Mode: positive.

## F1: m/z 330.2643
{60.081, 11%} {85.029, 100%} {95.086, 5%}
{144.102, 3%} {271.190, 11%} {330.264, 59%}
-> Fragments are those of a acylcarnitine. Mass fits CAR 11:0, C18H35NO4, as [M+H]+. Branching and the place of the chain on the backbone are not determined. Retention time: 8.0 min.
Peaks:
60.081: C3H10N+
85.029: C4H5O2+
95.086: C7H11+
271.190: C15H27O4+
330.264: precursor

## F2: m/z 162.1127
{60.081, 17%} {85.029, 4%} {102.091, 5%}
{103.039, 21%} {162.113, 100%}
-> Ion formula C7H16NO3+; adduct and structure open. Retention time: 8.0 min.
Peaks:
60.081: C3H10N+
85.029: C4H5O2+
102.091: C5H12NO+
103.039: C4H7O3+
162.113: precursor

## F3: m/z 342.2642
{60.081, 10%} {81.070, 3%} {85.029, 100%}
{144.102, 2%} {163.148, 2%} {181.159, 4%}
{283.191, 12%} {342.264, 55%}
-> Fragments are those of a acylcarnitine. Mass fits CAR 12:1, C19H35NO4, as [M+H]+. Retention time: 8.0 min.
Peaks:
60.081: C3H10N+
85.029: C4H5O2+
283.191: C16H27O4+
342.264: precursor

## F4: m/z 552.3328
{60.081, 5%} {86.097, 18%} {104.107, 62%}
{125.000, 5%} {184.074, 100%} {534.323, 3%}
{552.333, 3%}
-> Ion formula C26H51NO9P+; adduct and structure open. Retention time: 8.1 min.
Peaks:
60.081: C3H10N+
86.097: C5H12N+
104.107: C5H14NO+
125.000: C2H6O4P+
184.074: C5H15NO4P+
552.333: precursor

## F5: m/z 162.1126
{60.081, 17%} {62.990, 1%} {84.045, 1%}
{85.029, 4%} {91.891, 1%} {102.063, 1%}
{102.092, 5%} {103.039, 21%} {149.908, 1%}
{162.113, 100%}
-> Ion formula C7H16NO3+; adduct and structure open. Retention time: 8.1 min.
Peaks:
60.081: C3H10N+
85.029: C4H5O2+
102.092: C5H12NO+
103.039: C4H7O3+
162.113: precursor

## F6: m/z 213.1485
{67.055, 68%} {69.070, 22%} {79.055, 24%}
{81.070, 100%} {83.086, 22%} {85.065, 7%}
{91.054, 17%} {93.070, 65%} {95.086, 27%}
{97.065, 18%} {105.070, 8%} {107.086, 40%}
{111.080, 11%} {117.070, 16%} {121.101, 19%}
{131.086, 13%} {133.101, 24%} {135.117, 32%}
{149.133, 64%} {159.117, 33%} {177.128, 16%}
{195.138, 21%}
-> Ion formula C12H21O3+; adduct and structure open. Retention time: 8.1 min.
Peaks:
67.055: C5H7+
69.070: C5H9+
79.055: C6H7+
81.070: C6H9+
83.086: C6H11+
85.065: C5H9O+
91.054: C7H7+
93.070: C7H9+
95.086: C7H11+
97.065: C6H9O+
105.070: C8H9+
107.086: C8H11+
111.080: C7H11O+
117.070: C9H9+
121.101: C9H13+
131.086: C10H11+
133.101: C10H13+
135.117: C10H15+
149.133: C11H17+
159.117: C12H15+
177.128: C12H17O+
195.138: C12H19O2+

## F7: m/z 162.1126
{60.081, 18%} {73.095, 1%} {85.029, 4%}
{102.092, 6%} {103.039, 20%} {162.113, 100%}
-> Ion formula C7H16NO3+; adduct and structure open. Retention time: 8.2 min.
Peaks:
60.081: C3H10N+
85.029: C4H5O2+
102.092: C5H12NO+
103.039: C4H7O3+
162.113: precursor

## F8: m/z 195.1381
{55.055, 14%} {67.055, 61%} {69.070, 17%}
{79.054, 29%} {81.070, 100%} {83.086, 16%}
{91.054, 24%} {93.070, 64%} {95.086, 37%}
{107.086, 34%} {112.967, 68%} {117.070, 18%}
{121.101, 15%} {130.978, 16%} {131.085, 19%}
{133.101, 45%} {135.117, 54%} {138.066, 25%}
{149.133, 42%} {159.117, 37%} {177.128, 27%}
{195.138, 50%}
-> Ion formula C12H19O2+; adduct and structure open. Retention time: 8.2 min.
Peaks:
55.055: C4H7+
67.055: C5H7+
69.070: C5H9+
79.054: C6H7+
81.070: C6H9+
83.086: C6H11+
91.054: C7H7+
93.070: C7H9+
95.086: C7H11+
107.086: C8H11+
117.070: C9H9+
121.101: C9H13+
131.085: C10H11+
133.101: C10H13+
135.117: C10H15+
149.133: C11H17+
159.117: C12H15+
177.128: C12H17O+
195.138: precursor

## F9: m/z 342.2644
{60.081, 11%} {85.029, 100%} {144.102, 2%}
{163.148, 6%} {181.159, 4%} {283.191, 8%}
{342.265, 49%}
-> Lipid: CAR 12:1 (C19H35NO4, [M+H]+). The chain is known only by its carbons and double bonds. Retention time: 8.3 min.
Peaks:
60.081: C3H10N+
85.029: C4H5O2+
163.148: C12H19+
283.191: C16H27O4+
342.265: precursor

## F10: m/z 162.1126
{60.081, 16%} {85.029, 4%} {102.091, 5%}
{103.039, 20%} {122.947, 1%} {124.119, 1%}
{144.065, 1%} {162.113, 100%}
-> Ion formula C7H16NO3+; adduct and structure open. Retention time: 8.3 min.
Peaks:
60.081: C3H10N+
85.029: C4H5O2+
102.091: C5H12NO+
103.039: C4H7O3+
162.113: precursor

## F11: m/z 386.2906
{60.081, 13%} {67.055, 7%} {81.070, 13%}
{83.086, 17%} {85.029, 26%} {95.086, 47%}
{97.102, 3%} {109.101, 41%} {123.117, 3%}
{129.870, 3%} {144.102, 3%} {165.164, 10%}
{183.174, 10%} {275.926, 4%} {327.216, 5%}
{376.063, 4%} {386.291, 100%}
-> acylcarnitine; CAR 14:1;O; C21H39NO5; [M+H]+. The places of the oxygens and of any double bond are not determined. Retention time: 8.3 min.
Peaks:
60.081: C3H10N+
67.055: C5H7+
81.070: C6H9+
83.086: C6H11+
85.029: C4H5O2+
95.086: C7H11+
97.102: C7H13+
109.101: C8H13+
123.117: C9H15+
144.102: C7H14NO2+
165.164: C12H21+
183.174: C12H23O+
327.216: C18H31O5+
386.291: precursor

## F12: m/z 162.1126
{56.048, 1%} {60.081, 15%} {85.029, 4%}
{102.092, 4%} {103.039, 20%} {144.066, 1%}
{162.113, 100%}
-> Ion formula C7H16NO3+; adduct and structure open. Retention time: 8.4 min.
Peaks:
60.081: C3H10N+
85.029: C4H5O2+
102.092: C5H12NO+
103.039: C4H7O3+
162.113: precursor

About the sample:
Instrument: Q Exactive
Study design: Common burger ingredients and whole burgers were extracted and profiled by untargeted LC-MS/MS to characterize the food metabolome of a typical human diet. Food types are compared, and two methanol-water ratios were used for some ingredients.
Extract: methanol-water 1:1
Method: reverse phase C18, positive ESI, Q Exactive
Material: Beef
Project: Burger ingredients common human diet
Repository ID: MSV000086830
